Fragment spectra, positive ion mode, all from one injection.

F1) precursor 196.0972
++++, > 60 %: 196.097 [C10H14NO3+ (precursor)] | +++, 25–60 %: 96.045 [C5H6NO+] | ++, 5–25 %: 70.065 [C4H8N+], 79.054 [C6H7+], 80.050 [C5H6N+], 81.034 [C5H5O+], 91.054 [C7H7+], 94.065 [C6H8N+], 95.049 [C6H7O+], 108.044 [C6H6NO+ loss of C4H8O2], 110.060 [C6H8NO+ loss of C4H6O2], 131.061, 137.060 [C8H9O2+ loss of C2H5NO], 150.092 [C9H12NO+ loss of CH2O2], 177.055, 178.049, 178.086 [C10H12NO2+ loss of H2O], 179.082
ID: The ion is C10H14NO3+. RT = 403 s Collision energy 53.
Chance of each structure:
  C=CC1C(O)NC=C2C(=O)OCCC21 as [M+H]+, p=0.07
  kainic acid, C=C(C)C1CNC(C(=O)O)C1CC(=O)O as [M+H-H2O]+, p=0.04
  none of these, p=0.89

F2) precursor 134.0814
++++, > 60 %: 74.060 [C3H8NO+ loss of C2H4O2] | +++, 25–60 %: 56.050 [C3H6N+ loss of C2H6O3] | ++, 5–25 %: 102.055 [C4H8NO2+ loss of CH4O], 116.071 [C5H10NO2+ loss of H2O], 134.081 [C5H12NO3+ (precursor)] | +, ≤ 5 %: 71.049, 75.064, 79.054, 88.039 [C3H6NO2+ loss of C2H6O], 91.054, 105.070
ID: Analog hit: Homoserine | NC(CCO)C(=O)O | [M+H]+ | delta +14.0157 | +CH2. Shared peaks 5, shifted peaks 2. Formula C5H11NO3, [M+H]+. Most simply one more CH2 (methylated form or homolog), position undetermined. RT = 410 s Collision energy 53.

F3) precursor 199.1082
++++, > 60 %: 100.076 [C5H10NO+ loss of C4H5NO2] | ++, 5–25 %: 81.034 [C5H5O+], 101.079 | +, ≤ 5 %: 56.050, 70.065, 82.065, 154.087, 163.087, 181.098, 199.108 [C9H15N2O3+ (precursor)]
ID: The ion is C9H15N2O3+. Another ion of the same compound would help confirm this. RT = 414 s Collision energy 53.

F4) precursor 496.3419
++++, > 60 %: 104.107 [C5H14NO+], 184.074 [C5H15NO4P+] | +++, 25–60 %: 86.097 [C5H12N+], 496.340 [C24H51NO7P+ (precursor)] | ++, 5–25 %: 60.081 [C3H10N+], 70.065 [C4H8N+], 71.073, 98.984 [H4O4P+], 116.071 [C5H10NO2+], 125.000 [C2H6O4P+], 227.103, 293.063, 478.330 [C24H49NO6P+ loss of H2O] | +, ≤ 5 %: 56.050, 58.065 [C3H8N+], 105.111, 127.039, 185.078
ID: Fragments are those of a lysophosphatidylcholine. Mass fits LPC 16:0, C24H50NO7P, as [M+H]+. RT = 417 s Collision energy 53.

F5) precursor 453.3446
++++, > 60 %: 313.274 [C19H37O3+], 453.344 [C24H45N4O4+ (precursor)] | +++, 25–60 %: 100.112 [C6H14N+] | ++, 5–25 %: 57.070 [C4H9+], 62.060 [C2H8NO+], 83.086 [C6H11+], 89.060, 111.044 [C6H7O2+], 145.122 [C8H17O2+], 155.071 [C8H11O3+], 163.133 [C8H19O3+], 182.154 [C11H20NO+], 209.165 [C12H21N2O+], 210.149 [C12H20NO2+], 226.192 [C12H24N3O+], 282.280 [C18H36NO+], 317.197, 435.334 [C24H43N4O3+ loss of H2O]
ID: Ion formula probably C24H45N4O4+. RT = 424 s Collision energy 53.

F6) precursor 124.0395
++++, > 60 %: 80.050 [C5H6N+ loss of CO2] | +++, 25–60 %: 96.045 [C5H6NO+ loss of CO] | ++, 5–25 %: 78.034 [C5H4N+ loss of CH2O2], 81.053, 124.040 [C6H6NO2+ (precursor)] | +, ≤ 5 %: 53.039 [C4H5+ loss of C2HNO2], 97.048, 106.029
ID: [M+H]+ of nicotinic acid (C6H5NO2); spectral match. O=C(O)c1cccnc1 The isomer Isonicotinic acid (O=C(O)c1ccncc1) fits about as well. RT = 426 s Collision energy 53.

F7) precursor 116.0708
++++, > 60 %: 71.049 [C4H7O+ loss of CH3NO] | +++, 25–60 %: 70.065 [C4H8N+ loss of CH2O2], 72.081 [C4H10N+ loss of CO2], 99.044 [C5H7O2+ loss of NH3], 116.071 [C5H10NO2+ (precursor)] | ++, 5–25 %: 55.018 [C3H3O+ loss of C2H7NO], 56.050 [C3H6N+ loss of C2H4O2], 57.034 [C3H5O+ loss of C2H5NO], 59.049 [C3H7O+ loss of C2H3NO], 69.033 [C4H5O+ loss of CH5NO], 72.044 [C3H6NO+ loss of C2H4O], 74.060 [C3H8NO+ loss of C2H2O], 75.055, 98.060 [C5H8NO+ loss of H2O] | +, ≤ 5 %: 72.053, 74.096, 85.029 [C4H5O2+ loss of CH5N], 100.040
ID: The ion is C5H10NO2+. RT = 430 s Collision energy 53.

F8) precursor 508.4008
++++, > 60 %: 86.097, 91.054 [C7H7+], 104.107, 105.070 [C8H9+] | +++, 25–60 %: 67.054 [C5H7+], 70.065, 79.054 [C6H7+], 81.070 [C6H9+], 93.070 [C7H9+], 95.086 [C7H11+], 103.054 [C8H7+], 119.086 [C9H11+], 120.081, 133.102 [C10H13+], 159.117 [C12H15+], 184.074 [C9H12O4+•], 455.351, 473.364 [C30H49O4+ loss of H2O + NH3]
ID: Level 4: C30H54NO5+. RT = 441 s Collision energy 53.

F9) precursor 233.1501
++++, > 60 %: 74.060 [C3H8NO+], 86.097 [C5H12N+] | +++, 25–60 %: 132.102 [C6H14NO2+], 187.883, 210.899, 233.150 [C10H21N2O4+ (precursor)] | ++, 5–25 %: 56.050 [C3H6N+], 62.929, 81.034 [C5H5O+], 83.049 [C5H7O+], 91.054 [C7H7+], 95.060 [C5H7N2+], 111.044 [C6H7O2+], 156.066 [C7H10NO3+ loss of C3H11NO], 184.061, 187.144 [C9H19N2O2+ loss of CH2O2], 214.107, 217.107
ID: The ion is C10H21N2O4+. Likely class: Carboxylic acids and derivatives. RT = 444 s Collision energy 53.

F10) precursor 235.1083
++++, > 60 %: 217.097 [C12H13N2O2+ loss of H2O], 235.107 [C12H15N2O3+ (precursor)] | +++, 25–60 %: 62.929, 91.054 [C7H7+], 110.071, 111.044 [C6H7O2+], 187.883, 189.881, 191.082 [C10H11N2O2+ loss of C2H4O], 210.899, 212.897 | ++, 5–25 %: 70.065 [C4H8N+], 83.049 [C5H7O+], 116.050 [C8H6N+], 118.065 [C8H8N+], 126.055 [C6H8NO2+], 147.092 [C9H11N2+ loss of C3H4O3], 218.081 [C12H12NO3+ loss of NH3]
ID: The ion is C12H15N2O3+. RT = 448 s Collision energy 53.

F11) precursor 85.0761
++++, > 60 %: 85.076 [C4H9N2+ (precursor)] | +++, 25–60 %: 56.050 [C3H6N+ loss of CH3N], 58.065 [C3H8N+ loss of HCN] | ++, 5–25 %: 53.003, 68.050 [C4H6N+ loss of NH3], 69.034, 69.070, 71.073
ID: The ion is C4H9N2+. RT = 451 s Collision energy 53.

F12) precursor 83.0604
++++, > 60 %: 83.061 [C4H7N2+ (precursor)] | ++, 5–25 %: 55.054, 56.050 [C3H6N+ loss of HCN]
ID: C4H7N2+; most likely C4H6N2 as [M+H]+. No structure assigned. RT = 451 s Collision energy 53.
Chance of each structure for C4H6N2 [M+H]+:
  Fomepizole, Cc1cn[nH]c1, p=0.19
  4-methylimidazole, Cc1cnc[nH]1, p=0.05
  N-methylpyrazole, Cn1cccn1, p=0.04
  5-methyl-1H-pyrazole, Cc1ccn[nH]1, p=0.03
  1-Methylimidazole, Cn1ccnc1, p=0.03
  none of these, p=0.66

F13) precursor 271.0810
++++, > 60 %: 127.039 [C6H7O3+], 165.055 [C9H9O3+], 225.076 [C11H13O5+ loss of CH2O2], 235.060 [C12H11O5+ loss of 2 H2O], 253.071 [C12H13O6+ loss of H2O] | +++, 25–60 %: 101.023 [C4H5O3+], 151.039 [C8H7O3+], 153.055 [C8H9O3+], 179.071 [C10H11O3+ loss of C2H4O4], 183.066 [C9H11O4+ loss of C3H4O3], 193.050 [C10H9O4+ loss of C2H6O3], 207.066 [C11H11O4+ loss of CH2O2 + H2O], 243.087 [C11H15O6+ loss of CO], 271.082 [C12H15O7+ (precursor)] | ++, 5–25 %: 95.049 [C6H7O+], 123.044 [C7H7O2+], 169.050 [C8H9O4+], 211.061 [C10H11O5+ loss of C2H4O2]
ID: C12H15O7+; most likely C12H14O7 as [M+H]+. No structure assigned. RT = 452 s Collision energy 53.

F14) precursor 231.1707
++++, > 60 %: 72.081 [C4H10N+], 86.097 [C5H12N+] | ++, 5–25 %: 81.034, 86.060, 132.102 [C6H14NO2+ loss of C5H9NO], 186.092, 231.171 [C11H23N2O3+ (precursor)] | +, ≤ 5 %: 57.058, 69.070, 70.065 [C4H8N+], 73.084, 87.100, 91.054, 98.060, 185.165 [C10H21N2O+ loss of CH2O2], 212.093
ID: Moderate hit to ValylIsoleucine, OC(=O)C(NC(=O)C(N)C(C)C)C(C)CC; C11H22N2O3 as [M+H]+. The formula is firmer than the structure. RT = 452 s Collision energy 53.

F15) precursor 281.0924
++++, > 60 %: 281.092 [C16H13N2O3+ (precursor)] | ++, 5–25 %: 94.065 [C6H8N+], 193.076 [C13H9N2+ loss of C3H4O3], 221.071 [C14H9N2O+ loss of C2H4O2], 222.079 [C14H10N2O+•], 263.081 [C16H11N2O2+ loss of H2O] | +, ≤ 5 %: 70.065, 81.034 [C5H5O+], 91.054 [C7H7+], 122.060 [C7H8NO+], 150.055 [C8H8NO2+], 155.060 [C10H7N2+], 207.150, 223.086, 235.087 [C15H11N2O+ loss of CH2O2], 253.155, 264.086, 264.123
ID: C16H13N2O3+; most likely C16H12N2O3 as [M+H]+. No structure assigned. RT = 452 s Collision energy 53.

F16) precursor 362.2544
++++, > 60 %: 67.054 [C5H7+], 79.054 [C6H7+], 81.070 [C6H9+], 91.054 [C7H7+], 95.049 [C6H7O+], 137.096 [C9H13O+], 291.196 [C18H27O3+ loss of H9NO3], 309.206 [C18H29O4+ loss of 2 H2O + NH3] | +++, 25–60 %: 69.070 [C5H9+], 70.065, 81.034 [C5H5O+], 84.081, 93.070 [C7H9+], 97.065 [C6H9O+], 105.070 [C8H9+], 107.086 [C8H11+], 273.185 [C18H25O2+ loss of H11NO4], 344.114
ID: The ion is C18H36NO6+. RT = 453 s Collision energy 53.

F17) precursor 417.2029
++++, > 60 %: 72.081 [C4H10N+], 123.044 [C7H7O2+], 236.128 [C13H18NO3+], 253.155 [C13H21N2O3+], 417.204 [C22H29N2O6+ (precursor)] | ++, 5–25 %: 67.054 [C5H7+], 70.065 [C4H8N+], 77.039 [C6H5+], 91.054 [C7H7+], 95.049 [C6H7O+], 105.034 [C7H5O+], 124.048, 165.055 [C9H9O3+], 237.132, 254.158 | +, ≤ 5 %: 84.081, 86.097, 235.144 [C13H19N2O2+]
ID: C22H29N2O6+; most likely C22H28N2O6 as [M+H]+. No structure assigned. RT = 454 s Collision energy 53.
Chance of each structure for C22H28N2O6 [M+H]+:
  O=C(CCc1ccc(O)c(O)c1)NCCCCNC(=O)CCc1ccc(O)c(O)c1 (in silico), p=0.20
  O=C(CCc1ccc(O)cc1O)NCCCCNC(=O)CCc1ccc(O)cc1O, p=0.04
  none of these, p=0.76

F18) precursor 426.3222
++++, > 60 %: 355.264 [C24H35O2+ loss of H9NO3] | +++, 25–60 %: 356.267, 373.274 [C24H37O3+ loss of 2 H2O + NH3] | ++, 5–25 %: 67.054 [C5H7+], 70.065, 79.054 [C6H7+], 81.070 [C6H9+], 91.054 [C7H7+], 93.070 [C7H9+], 95.086 [C7H11+], 105.070 [C8H9+], 119.086 [C9H11+], 145.102 [C11H13+], 159.117 [C12H15+], 213.124, 285.243 [C17H33O3+], 374.277, 389.171
ID: The ion is C24H44NO5+. RT = 454 s Collision energy 53.

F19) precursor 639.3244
++++, > 60 %: 70.065 [C4H8N+], 116.071 [C5H10NO2+], 120.081 [C8H10N+], 263.139 [C14H19N2O3+] | +++, 25–60 %: 86.097 [C5H12N+], 103.054 [C8H7+], 218.103 [C9H16NO5+], 265.155 [C14H21N2O3+], 295.166 [C15H23N2O4+], 313.176 [C15H25N2O5+], 323.161 [C16H23N2O5+], 470.230 [C27H34O7+•] | ++, 5–25 %: 200.093 [C9H14NO4+], 251.140 [C13H19N2O3+], 293.150 [C15H21N2O4+], 331.186 [C15H27N2O6+], 341.171 [C16H25N2O6+], 440.221 [C26H32O6+•]
ID: C30H47N4O11+; most likely C30H46N4O11 as [M+H]+. No structure assigned. RT = 454 s Collision energy 53.
Chance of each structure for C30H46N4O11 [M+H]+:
  CCC(C)C(NC(=O)C(NCC(=O)C(O)C(O)C(O)CO)C(C)O)C(=O)NC(Cc1ccccc1)C(=O)N1CCCC1C(=O)O (in silico), p=0.22
  none of these, p=0.78

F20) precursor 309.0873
++++, > 60 %: 263.082 [C16H11N2O2+ loss of CH2O2], 309.087 [C17H13N2O4+ (precursor)] | +++, 25–60 %: 281.093 [C16H13N2O3+ loss of CO] | ++, 5–25 %: 58.995, 70.065, 81.034 [C5H5O+], 91.054 [C7H7+], 100.022, 127.039 [C6H7O3+], 146.027, 177.057, 180.081 [C13H10N+], 184.097, 205.077 [C14H9N2+], 206.084 [C14H10N2+•], 218.081, 264.085, 292.117
ID: C17H13N2O4+; most likely C17H12N2O4 as [M+H]+. No structure assigned. RT = 457 s Collision energy 53.
Chance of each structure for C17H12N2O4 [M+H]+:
  Flazin, O=C(O)c1cc2c([nH]c3ccccc32)c(-c2ccc(CO)o2)n1, p=0.12
  none of these, p=0.88

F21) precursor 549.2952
++++, > 60 %: 70.065 [C4H8N+], 86.097 [C5H12N+], 100.076 [C5H10NO+], 116.071 [C5H10NO2+], 120.081 [C8H10N+], 146.082 [C6H12NO3+], 263.139 [C14H19N2O3+] | +++, 25–60 %: 72.081 [C4H10N+], 82.065 [C5H8N+], 84.081 [C5H10N+], 91.054 [C7H7+], 103.054 [C8H7+], 107.049 [C7H7O+], 259.165 [C12H23N2O4+], 287.161 [C13H23N2O5+] | ++, 5–25 %: 67.054 [C5H7+], 110.071 [C5H8N3+], 206.118 [C12H16NO2+]
ID: C27H41N4O8+; most likely C27H40N4O8 as [M+H]+. No structure assigned. RT = 459 s Collision energy 53.

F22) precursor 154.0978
++++, > 60 %: 95.060 [C5H7N2+ (piece *CCc1cnc[nH]1)] | +++, 25–60 %: 154.098 [C7H12N3O+ (precursor)] | ++, 5–25 %: 68.050 [C4H6N+ loss of C3H6N2O], 96.064, 112.087 [C5H10N3+ loss of C2H2O], 136.087 [C7H10N3+ loss of H2O], 137.071 | +, ≤ 5 %: 83.060 [C4H7N2+ (piece *Cc1cnc[nH]1)], 107.061, 108.069, 108.081, 109.076, 110.060, 136.076
ID: Neutral formula C7H11N3O ([M+H]+); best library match N-Acetylhistamine, SMILES CC(O)=NCCc1cnc[nH]1. RT = 460 s Collision energy 53.

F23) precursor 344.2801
++++, > 60 %: 308.259 [C19H34NO2+ loss of 2 H2O] | +++, 25–60 %: 82.065 [C5H8N+], 91.054 [C7H7+], 309.262 | ++, 5–25 %: 57.070 [C4H9+], 67.054 [C5H7+], 70.065 [C4H8N+], 72.081 [C4H10N+], 79.054 [C6H7+], 80.050 [C5H6N+], 81.070 [C6H9+], 84.081 [C5H10N+], 93.070 [C7H9+], 94.065 [C6H8N+], 95.049 [C6H7O+], 97.101 [C7H13+], 116.071 [C5H10NO2+], 327.098
ID: The ion is C19H38NO4+. RT = 461 s Collision energy 53.

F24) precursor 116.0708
++++, > 60 %: 71.049 [C4H7O+ loss of CH3NO], 99.044 [C5H7O2+ loss of NH3] | +++, 25–60 %: 116.071 [C5H10NO2+ (precursor)] | ++, 5–25 %: 57.034 [C3H5O+ loss of C2H5NO], 98.060 [C5H8NO+ loss of H2O] | +, ≤ 5 %: 70.065 [C4H8N+ loss of CH2O2], 72.053, 100.047
ID: The ion is C5H10NO2+. May be an in-source fragment of F23. RT = 464 s Collision energy 53.

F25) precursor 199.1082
++++, > 60 %: 108.045 [C6H6NO+ loss of C3H9NO2], 163.087 [C9H11N2O+ loss of 2 H2O], 181.098 [C9H13N2O2+ loss of H2O], 199.108 [C9H15N2O3+ (precursor)] | +++, 25–60 %: 81.034 [C5H5O+], 126.055 [C6H8NO2+ loss of C3H7NO] | ++, 5–25 %: 65.039 [C5H5+], 70.065 [C4H8N+], 80.050 [C5H6N+], 94.065 [C6H8N+], 110.060 [C6H8NO+ loss of C3H7NO2], 133.076 [C8H9N2+ loss of CH6O3], 135.092 [C8H11N2+ loss of CH2O2 + H2O], 137.071 [C7H9N2O+ loss of C2H6O2], 152.071 [C8H10NO2+ loss of CH5NO], 154.087 [C8H12NO2+ loss of CH3NO], 156.102 [C8H14NO2+ loss of HNCO], 182.082 [C9H12NO3+ loss of NH3]
ID: C9H15N2O3+; most likely C9H14N2O3 as [M+H]+. No structure assigned. RT = 464 s Collision energy 53.
Chance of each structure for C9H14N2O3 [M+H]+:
  OCc1cccc(NCC(O)CO)n1 (in silico), p=0.13
  OCc1cccc(NC(CO)CO)n1 (in silico), p=0.05
  OCCc1cnc(CCO)c(CO)n1 (in silico), p=0.03
  none of these, p=0.79

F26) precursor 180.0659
++++, > 60 %: 108.045 [C6H6NO+ loss of C3H4O2] | +++, 25–60 %: 80.050 [C5H6N+], 134.060 [C8H8NO+ loss of CH2O2], 152.071 [C8H10NO2+ loss of CO] | ++, 5–25 %: 79.054 [C6H7+], 81.034 [C5H5O+ loss of C4H5NO2], 95.049 [C6H7O+ loss of C3H3NO2], 106.065 [C7H8N+ loss of C2H2O3], 109.048, 120.045 [C7H6NO+ loss of C2H4O2], 180.066 [C9H10NO3+ (precursor)] | +, ≤ 5 %: 65.039 [C5H5+], 92.050, 94.065, 96.044, 105.058, 135.064, 153.075
ID: The ion is C9H10NO3+. RT = 464 s Collision energy 53.

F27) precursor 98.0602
++++, > 60 %: 55.018 [C3H3O+ loss of C2H5N], 98.060 [C5H8NO+ (precursor)] | +++, 25–60 %: 70.065 [C4H8N+ loss of CO] | ++, 5–25 %: 56.022, 56.965, 69.034 [C4H5O+ loss of CH3N], 69.045, 71.049 [C4H7O+ loss of HCN] | +, ≤ 5 %: 53.002, 55.055
ID: The ion is C5H8NO+. RT = 464 s Collision energy 53.

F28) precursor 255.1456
++++, > 60 %: 70.065 [C4H8N+], 195.113 [C10H15N2O2+ loss of CH4N2O], 238.119 [C11H16N3O3+ loss of NH3] | ++, 5–25 %: 80.050 [C5H6N+], 81.034 [C5H5O+], 91.054 [C7H7+], 98.060 [C5H8NO+], 122.060 [C7H8NO+], 125.071 [C6H9N2O+], 127.039 [C6H7O3+], 128.071 [C6H10NO2+], 167.118 [C9H15N2O+ loss of C2H4N2O2], 196.117, 210.126, 237.123, 239.122 | +, ≤ 5 %: 110.060 [C6H8NO+], 206.081
ID: C11H19N4O3+; most likely C11H18N4O3 as [M+H]+. No structure assigned. RT = 465 s Collision energy 53.
Chance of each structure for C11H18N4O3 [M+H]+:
  NC(=O)NCCCC1NC(=O)C2CCCN2C1=O (in silico), p=0.20
  none of these, p=0.80

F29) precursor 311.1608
++++, > 60 %: 311.161 [C15H23N2O5+ (precursor)] | +++, 25–60 %: 70.065 [C4H8N+], 84.081 [C5H10N+] | ++, 5–25 %: 67.054 [C5H7+], 79.054 [C6H7+], 81.034 [C5H5O+], 91.054 [C7H7+], 95.049 [C6H7O+], 96.044 [C5H6NO+], 127.039 [C6H7O3+], 130.065 [C9H8N+], 130.086 [C6H12NO2+], 138.055 [C7H8NO2+], 140.071 [C7H10NO2+], 146.027, 180.065 [C9H10NO3+], 184.097 [C9H14NO3+], 294.135 [C15H20NO5+ loss of NH3]
ID: Ion formula probably C15H23N2O5+. RT = 465 s Collision energy 53.

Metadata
Study organism: Mus musculus
Acquired on: Thermo Q Exactive Orbitrap
Run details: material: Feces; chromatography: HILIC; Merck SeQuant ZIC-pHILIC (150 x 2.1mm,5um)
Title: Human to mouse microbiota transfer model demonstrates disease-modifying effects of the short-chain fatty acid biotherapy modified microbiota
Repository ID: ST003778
